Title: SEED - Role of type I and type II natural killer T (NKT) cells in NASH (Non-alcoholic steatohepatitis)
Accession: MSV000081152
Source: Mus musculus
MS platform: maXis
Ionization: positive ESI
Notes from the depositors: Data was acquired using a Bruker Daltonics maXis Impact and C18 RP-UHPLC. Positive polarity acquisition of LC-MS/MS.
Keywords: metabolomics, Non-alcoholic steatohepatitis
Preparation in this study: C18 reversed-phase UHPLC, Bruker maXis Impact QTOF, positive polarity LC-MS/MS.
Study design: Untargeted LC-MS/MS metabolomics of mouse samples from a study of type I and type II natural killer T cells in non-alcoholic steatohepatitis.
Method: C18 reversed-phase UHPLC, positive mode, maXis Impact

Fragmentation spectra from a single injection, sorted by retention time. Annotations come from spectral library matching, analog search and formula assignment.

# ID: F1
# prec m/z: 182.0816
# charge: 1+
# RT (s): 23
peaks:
Peak: 70.0628 / 0.06
Peak: 84.9613 / 0.07
Peak: 91.0549 / 1.00 C7H7+ (C2H5NO3 lost)
Peak: 95.0499 / 0.47 C6H7O+ (C3H5NO2 lost)
Peak: 96.0445 / 0.08
Peak: 97.9687 / 0.19
Peak: 103.0522 / 0.06
Peak: 105.0457 / 0.22
Peak: 107.0489 / 0.29 C7H7O+ (C2H5NO2 lost)
Peak: 108.0429 / 0.06
Peak: 109.0674 / 0.06
Peak: 110.0581 / 0.09
Peak: 113.9625 / 0.07
Peak: 117.0545 / 0.05 C5H9O3+ (C4H3N lost)
Peak: 118.0660 / 0.17 C8H8N+ (CH2O2 + H2O lost)
Peak: 118.9422 / 0.08
Peak: 119.0494 / 0.80 C8H7O+ (CH5NO2 lost)
Peak: 123.0442 / 0.61 C7H7O2+ (C2H5NO lost)
Peak: 131.9757 / 0.06
Peak: 134.9417 / 0.14
Peak: 135.0683 / 0.05
Peak: 136.0766 / 0.99 C8H10NO+ (CH2O2 lost)
Peak: 137.0494 / 0.07
Peak: 138.9908 / 0.06
Peak: 141.9586 / 0.06
Peak: 147.0451 / 0.22 C9H7O2+ (H2O + NH3 lost)
Peak: 152.9528 / 0.06
Peak: 158.9727 / 0.07
Peak: 174.9848 / 0.07
Interpretation: Formula C9H11NO3, ion [M+H]+. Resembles Tyrosine (NC(Cc1ccc(O)cc1)C(=O)O) but not peak for peak; possibly an isomer. Class: Carboxylic acids and derivatives.

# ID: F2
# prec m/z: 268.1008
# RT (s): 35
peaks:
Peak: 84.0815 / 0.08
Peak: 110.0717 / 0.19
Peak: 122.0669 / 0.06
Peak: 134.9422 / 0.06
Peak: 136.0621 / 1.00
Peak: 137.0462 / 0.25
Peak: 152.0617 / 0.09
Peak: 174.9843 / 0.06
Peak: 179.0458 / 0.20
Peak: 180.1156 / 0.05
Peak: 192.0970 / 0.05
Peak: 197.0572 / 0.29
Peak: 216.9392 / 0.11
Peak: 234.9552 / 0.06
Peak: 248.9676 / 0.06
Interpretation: No confident match or formula.

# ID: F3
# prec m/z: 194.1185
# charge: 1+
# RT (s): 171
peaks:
Peak: 77.0375 / 0.05
Peak: 107.0498 / 0.63 C7H7O+ (C4H9NO lost)
Peak: 108.0516 / 0.05
Peak: 135.0447 / 1.00 C8H7O2+ (C3H9N lost)
Peak: 136.0473 / 0.04
Peak: 194.1156 / 0.12 precursor
Interpretation: Ion formula C11H16NO2+; adduct and structure open. Confidence 1.00.
Chance of each structure: (4-carboxyphenyl)methyl-trimethylazanium, C[N+](C)(C)Cc1ccc(C(=O)O)cc1 as [M]+ (0.14); 2-phenyl-2-(trimethylazaniumyl)acetate, C[N+](C)(C)C(C(=O)[O-])c1ccccc1 as [M+H]+ (0.03); C[N+](C)(C)CC(=O)c1ccc(O)cc1 as [M]+ (in silico) (0.03); something else (0.80)

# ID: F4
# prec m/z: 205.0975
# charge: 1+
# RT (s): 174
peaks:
Peak: 84.0792 / 0.03
Peak: 91.0542 / 0.06 C7H7+
Peak: 103.0545 / 0.03
Peak: 115.0547 / 0.13 C9H7+ (C2H6N2O2 lost)
Peak: 116.0603 / 0.03
Peak: 117.0603 / 0.09
Peak: 118.0651 / 0.90 C8H8N+ (C3H5NO2 lost)
Peak: 119.0687 / 0.06
Peak: 120.9536 / 0.04
Peak: 128.0488 / 0.03
Peak: 130.0650 / 0.19 C9H8N+ indolylmethyl (quinolinium)
Peak: 131.0717 / 0.04
Peak: 132.0811 / 0.25 C9H10N+ (C2H3NO2 lost)
Peak: 133.0832 / 0.02
Peak: 138.9665 / 0.04
Peak: 142.0638 / 0.19
Peak: 143.0722 / 0.50 C10H9N+•
Peak: 144.0804 / 0.51 C10H10N+ (CH3NO2 lost)
Peak: 146.0603 / 1.00 C9H8NO+ (C2H5NO lost)
Peak: 147.0617 / 0.05
Peak: 155.0608 / 0.07
Peak: 156.0645 / 0.04
Peak: 156.9771 / 0.04
Peak: 159.0914 / 0.19 C10H11N2+ tryptophan immonium
Peak: 160.0777 / 0.04
Peak: 170.0608 / 0.23 C11H8NO+ (H2O + NH3 lost)
Peak: 171.0641 / 0.02
Peak: 174.9859 / 0.05
Peak: 184.9694 / 0.02
Peak: 188.0707 / 0.17 C11H10NO2+ (NH3 lost)
Interpretation: [M+H]+, C11H12N2O2, NC(Cc1c[nH]c2ccccc12)C(=O)O, Tryptophan [level 2]

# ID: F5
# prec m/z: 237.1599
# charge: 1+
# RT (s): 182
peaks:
Peak: 72.0816 / 0.20 C4H10N+
Peak: 84.0794 / 0.07
Peak: 86.0998 / 0.05
Peak: 91.0564 / 0.08
Peak: 103.0537 / 0.05 C8H7+
Peak: 105.0453 / 0.10 C6H5N2+
Peak: 107.0491 / 0.42 C7H7O+
Peak: 118.0659 / 0.06 C8H8N+
Peak: 121.0656 / 1.00 C8H9O+
Peak: 122.0638 / 0.06
Peak: 149.0598 / 0.89 C9H9O2+ (C4H12N2 lost)
Peak: 150.0623 / 0.11
Peak: 152.0734 / 0.07
Peak: 162.0702 / 0.06
Peak: 175.0624 / 0.06
Peak: 177.0557 / 0.06
Peak: 190.0649 / 0.04
Peak: 192.0889 / 0.09
Peak: 193.1336 / 0.06 C11H17N2O+ (C2H4O lost)
Peak: 198.9262 / 0.12
Peak: 199.9319 / 0.05
Peak: 216.9423 / 0.15
Peak: 217.0993 / 0.05
Peak: 220.1337 / 0.38 C13H18NO2+ (NH3 lost)
Peak: 234.9503 / 0.29
Peak: 237.1613 / 0.05 precursor
Interpretation: Ion C13H21N2O2+, likely [M+H]+ of C13H20N2O2; structure open. Confidence 0.98.
Chance of each structure for C13H20N2O2 [M+H]+: NCCCCNC(=O)CCc1cccc(O)c1 (in silico) (0.17); N-(4-aminobutyl)-3-(2-hydroxyphenyl)propanamide, NCCCCNC(=O)CCc1ccccc1O (0.05); something else (0.78)

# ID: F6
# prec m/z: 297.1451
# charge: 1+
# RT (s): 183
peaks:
Peak: 84.0454 / 0.03
Peak: 84.0810 / 0.10 C5H10N+
Peak: 86.0950 / 0.04
Peak: 110.0656 / 0.03
Peak: 111.0449 / 0.03
Peak: 126.0554 / 0.29 C6H8NO2+
Peak: 127.0564 / 0.03
Peak: 128.0697 / 0.03
Peak: 130.0862 / 0.06 C6H12NO2+
Peak: 138.0539 / 0.08
Peak: 162.0599 / 0.03
Peak: 164.0715 / 0.08 C9H10NO2+
Peak: 172.0391 / 0.03
Peak: 192.0303 / 0.11
Peak: 192.0696 / 0.03
Peak: 192.1025 / 1.00 C11H14NO2+
Peak: 193.1045 / 0.12
Peak: 194.0843 / 0.03
Peak: 194.1176 / 0.30 C11H16NO2+
Peak: 195.1185 / 0.03
Peak: 204.0660 / 0.02
Peak: 209.1275 / 0.03
Peak: 210.1126 / 0.43 C11H16NO3+ (C3H5NO2 lost)
Peak: 211.1163 / 0.05
Peak: 211.1450 / 0.08 C11H19N2O2+ (C3H2O3 lost)
Peak: 216.0654 / 0.04
Peak: 232.0576 / 0.03
Peak: 244.0595 / 0.04
Peak: 251.1378 / 0.03
Peak: 253.1548 / 0.07 C13H21N2O3+ (CO2 lost)
Peak: 255.1338 / 0.25 C12H19N2O4+ (C2H2O lost)
Peak: 256.1406 / 0.03
Peak: 262.0685 / 0.04
Peak: 279.1357 / 0.03
Peak: 280.0764 / 0.03
Peak: 297.1452 / 0.59 precursor
Interpretation: Ion C14H21N2O5+, likely [M+H]+ of C14H20N2O5; structure open. Likely class: Carboxylic acids and derivatives. Confidence 0.94.
Chance of each structure for C14H20N2O5 [M+H]+: CC(=O)NC(CCCCn1cc(O)c(=O)cc1C)C(=O)O (in silico) (0.07); CC(=O)NC(CCCCn1ccc(=O)c(O)c1C)C(=O)O (in silico) (0.05); CC(=O)NC(CCCCNCC(=O)c1ccco1)C(=O)O (in silico) (0.04); something else (0.84)

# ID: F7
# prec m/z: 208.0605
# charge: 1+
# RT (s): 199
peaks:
Peak: 89.0391 / 0.01
Peak: 92.0504 / 0.03
Peak: 106.0649 / 0.01
Peak: 107.0488 / 0.02
Peak: 116.0495 / 0.15 C8H6N+ (C2H4O4 lost)
Peak: 117.0537 / 0.01
Peak: 134.0602 / 0.17 C8H8NO+ (C2H2O3 lost)
Peak: 144.0446 / 0.32 C9H6NO+ (CH2O2 + H2O lost)
Peak: 145.0481 / 0.02
Peak: 148.0395 / 0.09 C8H6NO2+ (C2H4O2 lost)
Peak: 162.0553 / 1.00 C9H8NO2+ (CH2O2 lost)
Peak: 163.0581 / 0.07
Interpretation: Ion C10H10NO4+, likely [M+H]+ of C10H9NO4; structure open. Likely class: Indoles and derivatives. Confidence 1.00.
Chance of each structure for C10H9NO4 [M+H]+: 2-(7-hydroxy-2-oxo-1,3-dihydroindol-3-yl)acetic acid, O=C(O)CC1C(=O)Nc2c(O)cccc21 (0.14); 2-(6-hydroxy-2-oxo-1,3-dihydroindol-3-yl)acetic acid, O=C(O)CC1C(=O)Nc2cc(O)ccc21 (0.05); 2-(5-hydroxy-2-oxo-1,3-dihydroindol-3-yl)acetic acid, O=C(O)CC1C(=O)Nc2ccc(O)cc21 (in silico) (0.03); something else (0.78)

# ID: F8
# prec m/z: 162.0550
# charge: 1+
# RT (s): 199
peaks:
Peak: 63.0255 / 0.02
Peak: 77.0402 / 0.01
Peak: 79.0557 / 0.03
Peak: 89.0390 / 0.36 C7H5+ (C2H3NO2 lost)
Peak: 90.0456 / 0.02
Peak: 91.0559 / 0.06
Peak: 92.0495 / 0.04
Peak: 95.0509 / 0.02
Peak: 101.0077 / 0.02
Peak: 104.0491 / 0.02
Peak: 105.0441 / 0.04
Peak: 106.0651 / 0.07 C7H8N+ (C2O2 lost)
Peak: 107.0499 / 0.19 C7H7O+ (C2HNO lost)
Peak: 110.0152 / 0.02
Peak: 116.0498 / 1.00 C8H6N+ (CH2O2 lost)
Peak: 117.0368 / 0.02
Peak: 117.0559 / 0.14
Peak: 119.0193 / 0.04
Peak: 120.0435 / 0.01
Peak: 126.0362 / 0.01
Peak: 128.0240 / 0.03
Peak: 132.0435 / 0.01
Peak: 133.0155 / 0.01
Peak: 133.0514 / 0.08
Peak: 134.0602 / 0.27 C8H8NO+ (CO lost)
Peak: 135.0633 / 0.02
Peak: 143.0347 / 0.02
Peak: 144.0449 / 0.70 C9H6NO+ (H2O lost)
Peak: 145.0515 / 0.11 C9H7NO+•
Peak: 146.0571 / 0.04
Peak: 148.0069 / 0.08
Peak: 148.0389 / 0.04 C8H6NO2+ (CH2 lost)
Peak: 160.0375 / 0.02
Peak: 162.0545 / 0.43 precursor
Interpretation: Ion formula C9H8NO2+; adduct and structure open. Likely class: Quinolines and derivatives. Confidence 1.00.

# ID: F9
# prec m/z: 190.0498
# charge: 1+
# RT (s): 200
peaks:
Peak: 89.0387 / 0.16 C7H5+
Peak: 90.0406 / 0.06
Peak: 92.0481 / 0.17
Peak: 106.0652 / 0.06 C7H8N+ (C3O3 lost)
Peak: 107.0493 / 0.09 C7H7O+ (C3HNO2 lost)
Peak: 115.0518 / 0.08
Peak: 116.0500 / 0.83 C8H6N+ (C2H2O3 lost)
Peak: 133.0544 / 0.06
Peak: 134.0611 / 0.47 C8H8NO+ (C2O2 lost)
Peak: 138.0584 / 0.05
Peak: 142.0638 / 0.05
Peak: 144.0443 / 1.00 C9H6NO+ (CH2O2 lost)
Peak: 148.0417 / 0.19
Peak: 162.0545 / 0.95 C9H8NO2+ (CO lost)
Peak: 163.0578 / 0.05
Peak: 170.0607 / 0.11
Interpretation: Ion formula C10H8NO3+; adduct and structure open. Confidence 1.00.

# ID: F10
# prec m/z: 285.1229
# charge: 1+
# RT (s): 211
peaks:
Peak: 84.0816 / 0.06 C5H10N+
Peak: 110.0709 / 0.03
Peak: 130.0661 / 0.03 C9H8N+
Peak: 137.0601 / 0.04 C8H9O2+
Peak: 142.0625 / 0.04
Peak: 143.0776 / 0.04
Peak: 144.0809 / 0.11 C10H10N+
Peak: 146.0606 / 0.39 C9H8NO+
Peak: 150.0904 / 0.04
Peak: 156.0772 / 0.05
Peak: 170.0651 / 0.05
Peak: 170.0977 / 0.06
Peak: 176.0790 / 0.04
Peak: 181.0742 / 0.08 C9H11NO3+•
Peak: 188.0720 / 0.04
Peak: 195.0896 / 0.16 C10H13NO3+•
Peak: 197.0457 / 0.04
Peak: 197.0696 / 0.04
Peak: 206.0827 / 0.05
Peak: 207.0939 / 0.05
Peak: 209.0729 / 0.04
Peak: 209.1040 / 0.04
Peak: 221.1083 / 0.08 C15H13N2+ (CH2O2 + H2O lost)
Peak: 223.0855 / 0.09 C14H11N2O+ (C2H6O2 lost)
Peak: 249.1003 / 0.04
Peak: 267.1117 / 0.32 C16H15N2O2+ (H2O lost)
Peak: 268.1184 / 0.04
Peak: 283.1074 / 0.07
Peak: 285.1232 / 1.00 precursor
Interpretation: Ion C16H17N2O3+, likely [M+H]+ of C16H16N2O3; structure open. Confidence 0.80.

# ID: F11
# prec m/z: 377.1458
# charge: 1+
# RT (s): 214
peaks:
Peak: 86.0969 / 0.05 C5H12N+
Peak: 116.0693 / 0.05
Peak: 120.0815 / 0.14 C8H10N+
Peak: 136.0759 / 0.07 C8H10NO+
Peak: 144.0813 / 0.06 C10H10N+
Peak: 172.0874 / 0.18 C10H10N3+
Peak: 198.0658 / 0.08 C11H8N3O+
Peak: 200.0794 / 0.04
Peak: 200.1315 / 0.05
Peak: 203.0736 / 0.05
Peak: 216.0767 / 0.10 C11H10N3O2+
Peak: 243.0870 / 1.00
Peak: 244.0884 / 0.10
Peak: 356.8867 / 0.06
Peak: 375.1543 / 0.05
Peak: 377.1503 / 0.31 precursor
Interpretation: C17H20N4O6, seen as [M+H]+; assigned to Riboflavin, Cc1cc2nc3c(=O)[nH]c(=O)nc-3n(CC(O)C(O)C(O)CO)c2cc1C. Likely class: Pteridines and derivatives. Confidence 0.92.
Chance of each structure for C17H20N4O6 [M+H]+: Riboflavin, Cc1cc2nc3c(=O)[nH]c(=O)nc-3n(CC(O)C(O)C(O)CO)c2cc1C (0.92); something else (0.08)

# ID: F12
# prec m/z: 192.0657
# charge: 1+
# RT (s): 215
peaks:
Peak: 91.0550 / 0.02 C7H7+
Peak: 104.0509 / 0.02
Peak: 105.0444 / 0.01
Peak: 117.0568 / 0.01
Peak: 118.0654 / 0.06 C8H8N+ (C2H2O3 lost)
Peak: 128.0498 / 0.62 C9H6N+ (CH2O2 + H2O lost)
Peak: 129.0504 / 0.06
Peak: 132.0445 / 0.20 C8H6NO+ (C2H4O2 lost)
Peak: 133.0473 / 0.02
Peak: 146.0602 / 1.00 C9H8NO+ (CH2O2 lost)
Peak: 147.0633 / 0.08
Interpretation: [M+H]+ of (2-oxo-2,3-dihydro-1H-indol-3-yl)acetic acid (C10H9NO3); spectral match. O=C(O)CC1C(O)=Nc2ccccc21 Could also be 2-oxo-1,2,3,4-tetrahydroquinoline-4-carboxylic acid (O=C1CC(C(=O)O)c2ccccc2N1). Compound class: Organoheterocyclic compounds > Indoles and derivatives.
